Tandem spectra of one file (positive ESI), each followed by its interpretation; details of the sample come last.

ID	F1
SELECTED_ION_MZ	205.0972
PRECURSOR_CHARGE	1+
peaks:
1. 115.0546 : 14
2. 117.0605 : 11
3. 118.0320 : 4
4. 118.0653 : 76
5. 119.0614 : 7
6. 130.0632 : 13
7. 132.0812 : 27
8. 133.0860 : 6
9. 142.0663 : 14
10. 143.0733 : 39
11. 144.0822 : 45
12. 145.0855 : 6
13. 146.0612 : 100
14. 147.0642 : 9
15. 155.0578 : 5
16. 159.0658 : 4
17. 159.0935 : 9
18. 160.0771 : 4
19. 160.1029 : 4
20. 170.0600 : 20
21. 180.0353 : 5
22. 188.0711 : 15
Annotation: C11H12N2O2, seen as [M+H]+. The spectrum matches Tryptophan, O=C(O)C(N)Cc1c[nH]c2ccccc12 (MSI level 2). RT = 0.8 min.
Peaks:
  115.0546 = C9H7+ (C2H6N2O2 lost)
  118.0653 = C8H8N+ (piece *c1c[nH]c2ccccc12)
  132.0812 = C9H10N+ (piece *Cc1c[nH]c2ccccc12)
  142.0663 = C10H8N+ (CH5NO2 lost)
  144.0822 = C10H10N+ (CH3NO2 lost)
  146.0612 = C9H8NO+ (C2H5NO lost)
  170.0600 = C11H8NO+ (H2O + NH3 lost)
  188.0711 = C11H10NO2+ (NH3 lost)

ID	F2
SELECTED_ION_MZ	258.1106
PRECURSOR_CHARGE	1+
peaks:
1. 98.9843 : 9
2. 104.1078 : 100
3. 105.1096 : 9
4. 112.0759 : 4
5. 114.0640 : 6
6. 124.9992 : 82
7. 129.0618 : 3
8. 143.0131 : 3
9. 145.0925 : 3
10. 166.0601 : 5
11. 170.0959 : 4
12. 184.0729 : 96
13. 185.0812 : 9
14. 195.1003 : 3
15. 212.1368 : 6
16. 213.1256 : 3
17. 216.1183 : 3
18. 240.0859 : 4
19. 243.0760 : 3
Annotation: The ion is C8H21NO6P+. RT = 0.9 min.
Peaks:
  98.9843 = H4O4P+
  104.1078 = C5H14NO+
  112.0759 = C6H10NO+
  124.9992 = C2H6O4P+
  184.0729 = C5H15NO4P+ (C3H6O2 lost)

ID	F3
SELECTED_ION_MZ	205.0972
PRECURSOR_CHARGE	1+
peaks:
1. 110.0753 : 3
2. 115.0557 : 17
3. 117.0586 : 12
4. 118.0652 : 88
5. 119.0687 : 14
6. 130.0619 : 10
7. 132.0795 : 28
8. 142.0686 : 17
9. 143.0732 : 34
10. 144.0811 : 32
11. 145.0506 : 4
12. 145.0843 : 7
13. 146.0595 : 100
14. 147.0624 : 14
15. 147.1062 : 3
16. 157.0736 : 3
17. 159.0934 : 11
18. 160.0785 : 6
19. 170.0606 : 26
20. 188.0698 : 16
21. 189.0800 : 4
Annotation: Neutral formula C11H12N2O2 ([M+H]+); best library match Tryptophan, SMILES NC(Cc1c[nH]c2ccccc12)C(=O)O. Class: Organoheterocyclic compounds > Indoles and derivatives. RT = 0.9 min.
Peaks:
  115.0557 = C9H7+ (C2H6N2O2 lost)
  118.0652 = C8H8N+ (piece *c1c[nH]c2ccccc12)
  132.0795 = C9H10N+ (piece *Cc1c[nH]c2ccccc12)
  144.0811 = C10H10N+ (CH3NO2 lost)
  146.0595 = C9H8NO+ (C2H5NO lost)
  170.0606 = C11H8NO+ (H2O + NH3 lost)
  188.0698 = C11H10NO2+ (NH3 lost)

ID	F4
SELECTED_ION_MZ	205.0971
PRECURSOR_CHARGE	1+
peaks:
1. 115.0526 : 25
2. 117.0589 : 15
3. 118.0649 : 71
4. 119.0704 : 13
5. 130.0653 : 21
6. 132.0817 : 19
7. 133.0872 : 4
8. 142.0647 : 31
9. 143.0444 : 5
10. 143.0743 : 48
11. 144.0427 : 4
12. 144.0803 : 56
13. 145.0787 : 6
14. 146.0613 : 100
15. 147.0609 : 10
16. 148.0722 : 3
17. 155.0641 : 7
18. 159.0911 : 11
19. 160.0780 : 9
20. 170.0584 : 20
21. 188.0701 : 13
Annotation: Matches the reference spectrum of Tryptophan. Formula C11H12N2O2, ion [M+H]+, structure NC(Cc1c[nH]c2ccccc12)C(=O)O. Class: Organoheterocyclic compounds / Indoles and derivatives. RT = 1.0 min.
Peaks:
  115.0526 = C9H7+ (C2H6N2O2 lost)
  118.0649 = C8H8N+ (piece *c1c[nH]c2ccccc12)
  130.0653 = C9H8N+ indolylmethyl (quinolinium)
  132.0817 = C9H10N+ (piece *Cc1c[nH]c2ccccc12)
  142.0647 = C10H8N+ (CH5NO2 lost)
  144.0803 = C10H10N+ (CH3NO2 lost)
  146.0613 = C9H8NO+ (C2H5NO lost)
  159.0911 = C10H11N2+ tryptophan immonium
  170.0584 = C11H8NO+ (H2O + NH3 lost)
  188.0701 = C11H10NO2+ (NH3 lost)

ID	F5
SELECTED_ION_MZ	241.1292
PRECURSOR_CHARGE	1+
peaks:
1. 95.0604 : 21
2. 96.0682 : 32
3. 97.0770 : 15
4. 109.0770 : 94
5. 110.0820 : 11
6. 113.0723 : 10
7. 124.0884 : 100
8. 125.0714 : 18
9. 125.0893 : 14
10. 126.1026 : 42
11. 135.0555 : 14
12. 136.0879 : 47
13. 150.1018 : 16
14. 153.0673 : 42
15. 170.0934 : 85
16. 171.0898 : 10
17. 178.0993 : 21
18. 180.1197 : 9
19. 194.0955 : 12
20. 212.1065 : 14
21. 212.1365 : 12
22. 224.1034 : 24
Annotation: Ion C10H17N4O3+, likely [M+H]+ of C10H16N4O3; structure open. Class: Peptidomimetics. RT = 1.5 min.
Peaks:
  95.0604 = C5H7N2+
  97.0770 = C5H9N2+
  109.0770 = C6H9N2+
  113.0723 = C5H9N2O+
  125.0714 = C6H9N2O+
  126.1026 = C6H12N3+
  135.0555 = C7H7N2O+
  136.0879 = C7H10N3+
  150.1018 = C8H12N3+ (C2H5NO3 lost)
  153.0673 = C7H9N2O2+ (C3H8N2O lost)
  170.0934 = C7H12N3O2+ (C3H5NO lost)
  224.1034 = C10H14N3O3+ (NH3 lost)
Candidates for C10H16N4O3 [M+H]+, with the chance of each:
  Balenine, Cn1cnc(CC(NC(=O)CCN)C(=O)O)c1 (6%)
  Anserine, Cn1cncc1CC(NC(=O)CCN)C(=O)O (6%)
  2-(3-aminopropanoylamino)-3-(4H-imidazol-4-yl)butanoic acid, CC(C1C=NC=N1)C(NC(=O)CCN)C(=O)O (5%)
  none of these (83%)

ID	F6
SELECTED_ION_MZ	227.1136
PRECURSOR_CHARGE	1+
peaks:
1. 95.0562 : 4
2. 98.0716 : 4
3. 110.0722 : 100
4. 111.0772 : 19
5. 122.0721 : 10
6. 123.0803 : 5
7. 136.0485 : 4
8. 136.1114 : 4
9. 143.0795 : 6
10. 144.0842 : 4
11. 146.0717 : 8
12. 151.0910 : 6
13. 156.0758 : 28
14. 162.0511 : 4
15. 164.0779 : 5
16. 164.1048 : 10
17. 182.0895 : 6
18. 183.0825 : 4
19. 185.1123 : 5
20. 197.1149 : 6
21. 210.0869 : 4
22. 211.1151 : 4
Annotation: Ion C9H15N4O3+, likely [M+H]+ of C9H14N4O3; structure open. Class: Carboxylic acids and derivatives. RT = 2.8 min.
Peaks:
  98.0716 = C4H8N3+
  110.0722 = C5H8N3+
  122.0721 = C6H8N3+
  146.0717 = C8H8N3+ (CH7NO3 lost)
  156.0758 = C6H10N3O2+ (C3H5NO lost)
  210.0869 = C9H12N3O3+ (NH3 lost)
Candidates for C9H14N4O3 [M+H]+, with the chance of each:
  Carnosine, NCCC(=O)NC(Cc1cnc[nH]1)C(=O)O (24%)
  NCCC(=O)NC(Cc1ncc[nH]1)C(=O)O (23%)
  Alanylhistidine, CC(N)C(=O)NC(Cc1cnc[nH]1)C(=O)O (5%)
  none of these (48%)

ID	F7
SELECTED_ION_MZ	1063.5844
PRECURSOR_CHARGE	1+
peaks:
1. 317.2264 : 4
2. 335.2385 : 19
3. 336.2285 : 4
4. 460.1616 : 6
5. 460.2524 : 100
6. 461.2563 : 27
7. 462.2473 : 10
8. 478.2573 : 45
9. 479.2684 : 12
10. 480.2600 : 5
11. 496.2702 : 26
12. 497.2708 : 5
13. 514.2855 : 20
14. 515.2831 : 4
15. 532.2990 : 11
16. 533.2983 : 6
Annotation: The ion is C52H91N2O16S2+. RT = 3.5 min

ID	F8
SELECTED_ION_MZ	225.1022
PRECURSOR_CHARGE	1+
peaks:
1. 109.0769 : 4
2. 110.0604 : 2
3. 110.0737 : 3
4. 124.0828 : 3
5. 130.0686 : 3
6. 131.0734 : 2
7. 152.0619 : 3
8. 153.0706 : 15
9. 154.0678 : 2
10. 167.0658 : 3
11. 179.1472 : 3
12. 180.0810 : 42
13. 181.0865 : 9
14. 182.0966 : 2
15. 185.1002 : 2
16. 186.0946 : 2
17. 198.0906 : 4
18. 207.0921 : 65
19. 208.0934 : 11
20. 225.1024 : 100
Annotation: The ion is C14H13N2O+. RT = 3.6 min.
Peaks:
  109.0769 = C6H9N2+
  153.0706 = C12H9+ (C2H4N2O lost)
  180.0810 = C13H10N+ (CH3NO lost)
  198.0906 = C13H12NO+ (HCN lost)
  207.0921 = C14H11N2+ (H2O lost)
  225.1024 = C14H13N2O+ (precursor)

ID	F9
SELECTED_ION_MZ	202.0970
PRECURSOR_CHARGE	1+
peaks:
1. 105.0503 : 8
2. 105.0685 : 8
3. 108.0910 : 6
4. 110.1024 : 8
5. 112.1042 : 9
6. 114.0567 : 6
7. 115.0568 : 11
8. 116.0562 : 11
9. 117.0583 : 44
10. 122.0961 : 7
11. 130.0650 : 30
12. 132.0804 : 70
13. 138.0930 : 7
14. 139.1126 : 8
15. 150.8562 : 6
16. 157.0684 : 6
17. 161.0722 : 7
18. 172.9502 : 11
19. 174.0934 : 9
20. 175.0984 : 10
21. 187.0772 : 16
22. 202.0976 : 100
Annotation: The ion is C11H12N3O+. RT = 3.6 min.
Peaks:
  105.0685 = C8H9+ (C3H3N3O lost)
  130.0650 = C9H8N+ (C2H4N2O lost)
  132.0804 = C9H10N+ (C2H2N2O lost)
  161.0722 = C9H9N2O+ (C2H3N lost)
  202.0976 = C11H12N3O+ (precursor)

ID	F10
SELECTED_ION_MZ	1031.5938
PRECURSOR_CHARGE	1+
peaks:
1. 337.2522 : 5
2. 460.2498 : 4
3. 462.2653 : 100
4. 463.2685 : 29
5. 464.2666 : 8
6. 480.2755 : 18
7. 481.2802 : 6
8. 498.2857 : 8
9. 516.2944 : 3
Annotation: The ion is C52H91N2O14S2+. Class: Steroids and steroid derivatives. RT = 3.8 min.
Candidates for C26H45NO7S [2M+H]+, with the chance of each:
  Taurocholic acid, CC(CCC(=O)NCCS(=O)(=O)O)C1CCC2C3C(O)CC4CC(O)CCC4(C)C3CC(O)C12C (30%)
  CC1CC(O)CC2CC(O)C3C(CC(O)C4(C)C(C(C)CCC(=O)NCCS(=O)(=O)O)CCC34)C12 (3%)
  none of these (67%)

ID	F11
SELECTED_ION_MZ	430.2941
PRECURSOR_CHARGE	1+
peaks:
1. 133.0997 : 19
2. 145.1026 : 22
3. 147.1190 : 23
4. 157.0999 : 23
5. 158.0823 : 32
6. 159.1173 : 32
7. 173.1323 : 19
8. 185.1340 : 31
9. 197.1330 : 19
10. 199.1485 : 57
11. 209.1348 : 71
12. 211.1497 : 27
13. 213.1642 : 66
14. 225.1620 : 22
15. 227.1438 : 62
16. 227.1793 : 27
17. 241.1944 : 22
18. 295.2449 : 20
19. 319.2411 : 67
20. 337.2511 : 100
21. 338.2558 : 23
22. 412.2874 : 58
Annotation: The ion is C26H40NO4+. Class: Steroids and steroid derivatives. RT = 4.6 min.
Peaks:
  133.0997 = C10H13+
  145.1026 = C11H13+
  157.0999 = C12H13+
  158.0823 = C7H12NO3+
  159.1173 = C12H15+
  173.1323 = C13H17+
  185.1340 = C14H17+
  197.1330 = C15H17+
  199.1485 = C15H19+
  211.1497 = C16H19+
  213.1642 = C16H21+
  225.1620 = C17H21+
  227.1438 = C16H19O+
  227.1793 = C17H23+
  241.1944 = C18H25+
  319.2411 = C24H31+
  337.2511 = C24H33O+ (C2H7NO3 lost)
  412.2874 = C26H38NO3+ (H2O lost)

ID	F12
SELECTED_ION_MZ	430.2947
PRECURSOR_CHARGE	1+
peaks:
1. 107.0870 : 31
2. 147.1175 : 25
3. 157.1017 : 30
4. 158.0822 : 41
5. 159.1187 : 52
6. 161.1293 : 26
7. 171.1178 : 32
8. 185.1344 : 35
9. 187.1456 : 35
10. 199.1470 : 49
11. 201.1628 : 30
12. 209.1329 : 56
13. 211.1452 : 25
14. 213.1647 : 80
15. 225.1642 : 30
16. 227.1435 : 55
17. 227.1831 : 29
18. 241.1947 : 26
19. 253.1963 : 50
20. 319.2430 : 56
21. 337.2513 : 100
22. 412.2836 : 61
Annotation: The ion is C26H40NO4+. Class: Steroids and steroid derivatives. RT = 4.7 min.
Peaks:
  107.0870 = C8H11+
  147.1175 = C11H15+
  157.1017 = C12H13+
  158.0822 = C7H12NO3+
  171.1178 = C13H15+
  199.1470 = C15H19+
  201.1628 = C15H21+
  209.1329 = C16H17+
  213.1647 = C16H21+
  225.1642 = C17H21+
  227.1435 = C16H19O+
  241.1947 = C18H25+
  253.1963 = C19H25+
  319.2430 = C24H31+
  337.2513 = C24H33O+ (C2H7NO3 lost)
  412.2836 = C26H38NO3+ (H2O lost)

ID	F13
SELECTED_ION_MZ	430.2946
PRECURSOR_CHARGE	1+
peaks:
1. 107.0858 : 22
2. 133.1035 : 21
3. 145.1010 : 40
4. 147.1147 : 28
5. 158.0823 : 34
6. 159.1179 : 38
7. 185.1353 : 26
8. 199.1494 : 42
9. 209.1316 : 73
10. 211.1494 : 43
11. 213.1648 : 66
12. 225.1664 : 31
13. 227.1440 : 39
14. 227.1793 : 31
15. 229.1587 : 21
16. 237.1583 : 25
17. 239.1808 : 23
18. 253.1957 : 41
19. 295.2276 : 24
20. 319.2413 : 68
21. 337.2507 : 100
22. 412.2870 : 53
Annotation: The ion is C26H40NO4+. Class: Steroids and steroid derivatives. RT = 4.7 min.
Peaks:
  107.0858 = C8H11+
  145.1010 = C11H13+
  158.0823 = C7H12NO3+
  159.1179 = C12H15+
  199.1494 = C15H19+
  209.1316 = C16H17+
  211.1494 = C16H19+
  213.1648 = C16H21+
  227.1440 = C16H19O+
  227.1793 = C17H23+
  229.1587 = C16H21O+
  239.1808 = C18H23+
  253.1957 = C19H25+
  295.2276 = C18H31O3+
  319.2413 = C24H31+
  337.2507 = C24H33O+ (C2H7NO3 lost)
  412.2870 = C26H38NO3+ (H2O lost)

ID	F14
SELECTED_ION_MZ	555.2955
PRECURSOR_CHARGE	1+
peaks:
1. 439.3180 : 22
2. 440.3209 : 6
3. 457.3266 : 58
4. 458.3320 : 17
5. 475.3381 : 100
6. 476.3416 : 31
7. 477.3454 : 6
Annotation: Ion C27H48NaO8S+, likely [M+Na]+ of C27H48O8S; structure open. Class: Steroids and steroid derivatives. RT = 4.8 min.
Peaks:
  439.3180 = C24H48NaO3S+
  457.3266 = C27H46NaO4+ (H2O4S lost)
  475.3381 = C27H48NaO5+ (SO3 lost)

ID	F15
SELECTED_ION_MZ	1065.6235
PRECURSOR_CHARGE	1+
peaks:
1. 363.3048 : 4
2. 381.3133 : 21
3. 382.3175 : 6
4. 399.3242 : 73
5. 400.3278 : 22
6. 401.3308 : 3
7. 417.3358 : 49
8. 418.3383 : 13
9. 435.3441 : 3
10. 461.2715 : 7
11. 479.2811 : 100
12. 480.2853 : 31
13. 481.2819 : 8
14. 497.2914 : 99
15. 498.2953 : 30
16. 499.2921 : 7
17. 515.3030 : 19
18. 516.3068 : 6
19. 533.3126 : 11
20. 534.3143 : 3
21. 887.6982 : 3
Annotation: The ion is C54H97O16S2+. Class: Steroids and steroid derivatives. RT = 4.9 min.
Peaks:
  381.3133 = C27H41O+
  399.3242 = C27H43O2+
Candidates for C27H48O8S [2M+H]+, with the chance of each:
  5b-Cyprinol sulfate, CC(CCCC(CO)COS(=O)(=O)O)C1CCC2C3C(O)CC4CC(O)CCC4(C)C3CC(O)C12C (24%)
  CC(CCCC(CO)COS(=O)(=O)O)C1CCC2C3C(O)CC4CC(O)CCC4(C)C3C(O)CC12C (7%)
  CC(CCCC(C)(O)COS(=O)(=O)O)C1CCC2C3C(O)CC4CC(O)CCC4(C)C3CC(O)C12C (3%)
  none of these (66%)

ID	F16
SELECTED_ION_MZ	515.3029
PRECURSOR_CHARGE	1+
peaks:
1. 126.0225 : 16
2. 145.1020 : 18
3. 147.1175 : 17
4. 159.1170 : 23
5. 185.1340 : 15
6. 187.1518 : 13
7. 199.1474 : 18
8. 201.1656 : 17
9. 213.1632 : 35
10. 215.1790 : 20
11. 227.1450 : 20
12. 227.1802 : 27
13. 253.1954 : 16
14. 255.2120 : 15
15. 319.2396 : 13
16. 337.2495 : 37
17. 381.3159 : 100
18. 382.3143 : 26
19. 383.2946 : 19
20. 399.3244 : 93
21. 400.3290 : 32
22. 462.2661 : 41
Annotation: The ion is C27H47O7S+. Class: Steroids and steroid derivatives. RT = 4.9 min.
Peaks:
  145.1020 = C11H13+
  147.1175 = C11H15+
  159.1170 = C12H15+
  187.1518 = C11H23S+
  199.1474 = C15H19+
  213.1632 = C16H21+
  215.1790 = C16H23+
  227.1802 = C17H23+
  253.1954 = C19H25+
  319.2396 = C24H31+
  337.2495 = C24H33O+
  381.3159 = C24H45OS+

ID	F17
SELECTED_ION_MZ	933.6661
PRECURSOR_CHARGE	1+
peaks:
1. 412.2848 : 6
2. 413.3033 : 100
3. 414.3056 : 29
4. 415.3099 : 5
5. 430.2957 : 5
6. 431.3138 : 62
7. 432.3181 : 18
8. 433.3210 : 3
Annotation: The ion is C54H93O12+. Class: Steroids and steroid derivatives. RT = 5.2 min.
Peaks:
  413.3033 = C27H41O3+
  431.3138 = C27H43O4+
Candidates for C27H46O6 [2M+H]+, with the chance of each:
  CC(CCC(O)C(C)C(=O)O)C1CCC2C3C(O)CC4CC(O)CCC4(C)C3CC(O)C12C (30%)
  CC(CCCC(C)(O)C(=O)O)C1CCC2C3C(O)CC4CC(O)CCC4(C)C3CC(O)C12C (8%)
  CC(CCCC(CO)C(=O)O)C1CCC2C3C(O)CC4CC(O)CCC4(C)C3CC(O)C12C (6%)
  CC(CCCC(C)C1C(O)CC2C3C(O)CC4CC(O)CCC4(C)C3CC(O)C21C)C(=O)O (4%)
  none of these (52%)

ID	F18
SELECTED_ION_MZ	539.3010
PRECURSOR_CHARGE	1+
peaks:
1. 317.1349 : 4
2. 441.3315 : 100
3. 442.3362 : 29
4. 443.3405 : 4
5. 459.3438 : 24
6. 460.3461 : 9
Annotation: Ion C27H48NaO7S+, likely [M+Na]+ of C27H48O7S; structure open. RT = 5.3 min.
Peaks:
  441.3315 = C27H46NaO3+ (H2O4S lost)
  459.3438 = C27H48NaO4+ (SO3 lost)

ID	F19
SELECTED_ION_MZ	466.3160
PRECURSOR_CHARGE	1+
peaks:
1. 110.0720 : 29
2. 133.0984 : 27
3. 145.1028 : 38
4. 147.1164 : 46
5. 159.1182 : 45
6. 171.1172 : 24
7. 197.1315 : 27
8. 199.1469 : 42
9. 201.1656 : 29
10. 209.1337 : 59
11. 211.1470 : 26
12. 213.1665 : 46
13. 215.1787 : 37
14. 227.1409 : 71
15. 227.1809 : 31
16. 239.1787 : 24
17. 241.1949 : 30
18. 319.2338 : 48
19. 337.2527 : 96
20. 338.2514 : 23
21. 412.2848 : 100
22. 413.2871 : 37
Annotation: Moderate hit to glycocholic acid, CC(CCC(=O)NCC(=O)O)C1CCC2C3C(O)CC4CC(O)CCC4(C)C3CC(O)C12C; C26H43NO6 as [M+H]+. The formula is firmer than the structure. Belongs to Lipids and lipid-like molecules / Steroids and steroid derivatives. RT = 5.5 min.
Peaks:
  147.1164 = C11H15+
  159.1182 = C12H15+
  171.1172 = C13H15+
  197.1315 = C15H17+
  199.1469 = C15H19+
  201.1656 = C15H21+
  209.1337 = C16H17+
  211.1470 = C16H19+
  227.1409 = C16H19O+
  227.1809 = C17H23+
  239.1787 = C18H23+
  241.1949 = C18H25+
  337.2527 = C24H33O+
  338.2514 = C16H36NO6+
  412.2848 = C26H38NO3+ (3 H2O lost)

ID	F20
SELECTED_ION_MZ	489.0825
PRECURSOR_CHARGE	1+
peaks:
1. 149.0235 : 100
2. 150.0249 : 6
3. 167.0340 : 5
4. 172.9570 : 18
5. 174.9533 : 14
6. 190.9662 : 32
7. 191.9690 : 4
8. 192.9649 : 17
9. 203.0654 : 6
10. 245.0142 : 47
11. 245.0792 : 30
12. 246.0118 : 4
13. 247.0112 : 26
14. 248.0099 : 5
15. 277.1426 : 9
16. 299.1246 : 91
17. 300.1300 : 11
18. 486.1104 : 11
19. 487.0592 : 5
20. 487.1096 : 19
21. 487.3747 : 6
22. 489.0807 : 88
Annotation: Ion C23H24Cl2NaO6+, likely [M+Na]+ of C23H24Cl2O6; structure open. Class: Benzene and substituted derivatives. RT = 7.1 min.
Peaks:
  149.0235 = C8H5O3+
  167.0340 = C8H7O4+
  172.9570 = C7H3Cl2O+
  489.0807 = C23H24Cl2NaO6+ (precursor)

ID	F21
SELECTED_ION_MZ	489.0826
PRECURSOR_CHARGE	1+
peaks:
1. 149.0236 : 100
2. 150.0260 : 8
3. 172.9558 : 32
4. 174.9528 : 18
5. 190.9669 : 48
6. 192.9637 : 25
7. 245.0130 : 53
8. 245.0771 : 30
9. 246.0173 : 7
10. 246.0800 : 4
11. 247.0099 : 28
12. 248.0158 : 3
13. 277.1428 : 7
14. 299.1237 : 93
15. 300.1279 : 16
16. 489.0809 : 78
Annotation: Ion C23H24Cl2NaO6+, likely [M+Na]+ of C23H24Cl2O6; structure open. RT = 7.1 min.
Peaks:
  149.0236 = C8H5O3+
  172.9558 = C7H3Cl2O+
  299.1237 = C16H20NaO4+
  489.0809 = C23H24Cl2NaO6+ (precursor)

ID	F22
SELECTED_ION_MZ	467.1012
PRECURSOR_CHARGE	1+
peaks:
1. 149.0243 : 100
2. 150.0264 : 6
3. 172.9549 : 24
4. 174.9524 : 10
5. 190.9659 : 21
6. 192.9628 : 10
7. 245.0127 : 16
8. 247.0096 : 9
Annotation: The ion is C23H25Cl2O6+. Class: Benzene and substituted derivatives. This ion alone may not settle the call. RT = 7.2 min.
Peaks:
  149.0243 = C8H5O3+
  172.9549 = C7H3Cl2O+
  190.9659 = C7H5Cl2O2+
  247.0096 = C14H9Cl2+

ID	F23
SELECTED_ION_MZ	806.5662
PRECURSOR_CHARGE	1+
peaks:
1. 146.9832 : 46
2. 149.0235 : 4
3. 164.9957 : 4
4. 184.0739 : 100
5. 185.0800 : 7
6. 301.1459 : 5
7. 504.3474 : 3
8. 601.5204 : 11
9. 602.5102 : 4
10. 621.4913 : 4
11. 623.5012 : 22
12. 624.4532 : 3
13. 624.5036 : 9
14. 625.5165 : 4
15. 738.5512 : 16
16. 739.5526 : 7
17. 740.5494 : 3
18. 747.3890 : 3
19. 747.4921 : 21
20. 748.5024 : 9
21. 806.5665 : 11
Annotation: Ion C46H81NO8P+, likely [M+H]+ of C46H80NO8P; structure open. RT = 8.6 min.
Peaks:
  146.9832 = C4H4O4P+
  164.9957 = C4H6O5P+
  601.5204 = C39H69O4+
  621.4913 = C41H65O4+
  747.4921 = C43H72O8P+ (C3H9N lost)
  806.5665 = C46H81NO8P+ (precursor)

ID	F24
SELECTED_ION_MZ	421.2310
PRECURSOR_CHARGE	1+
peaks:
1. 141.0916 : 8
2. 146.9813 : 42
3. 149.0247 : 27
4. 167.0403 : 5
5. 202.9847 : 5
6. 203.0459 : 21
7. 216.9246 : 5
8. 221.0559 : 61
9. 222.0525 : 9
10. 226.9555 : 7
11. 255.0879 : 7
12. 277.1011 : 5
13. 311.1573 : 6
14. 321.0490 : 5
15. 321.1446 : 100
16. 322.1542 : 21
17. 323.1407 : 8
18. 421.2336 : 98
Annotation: Formula C18H39O7P, ion [M+Na]+. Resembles Tri(butoxyethyl)phosphate (CCCCOCCOP(=O)(OCCOCCCC)OCCOCCCC) but not peak for peak; possibly an isomer. RT = 8.6 min.
Peaks:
  141.0916 = C8H13O2+
  146.9813 = C2H5NaO4P+
  321.1446 = C12H27NaO6P+
  421.2336 = C18H39NaO7P+ (precursor)

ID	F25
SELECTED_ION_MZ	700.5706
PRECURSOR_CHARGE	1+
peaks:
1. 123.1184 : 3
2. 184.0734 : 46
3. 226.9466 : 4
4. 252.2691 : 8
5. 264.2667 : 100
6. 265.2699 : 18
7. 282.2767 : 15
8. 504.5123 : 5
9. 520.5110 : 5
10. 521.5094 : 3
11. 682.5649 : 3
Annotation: HexCer 18:1;O2/16:0, C40H77NO8, [M+H]+; hexosylceramide by its class-specific fragments. Double-bond positions are not determined. RT = 8.7 min.
Peaks:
  252.2691 = C17H34N+
  264.2667 = C18H34N+
  282.2767 = C18H36NO+
  504.5123 = C34H66NO+
  520.5110 = C34H66NO2+

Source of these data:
Source given for the study: animalia
Mass spectrometer: maXis
Preparation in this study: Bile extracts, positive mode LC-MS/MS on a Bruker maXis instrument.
Method: positive mode LC-MS/MS, maXis
Material: bile
Title: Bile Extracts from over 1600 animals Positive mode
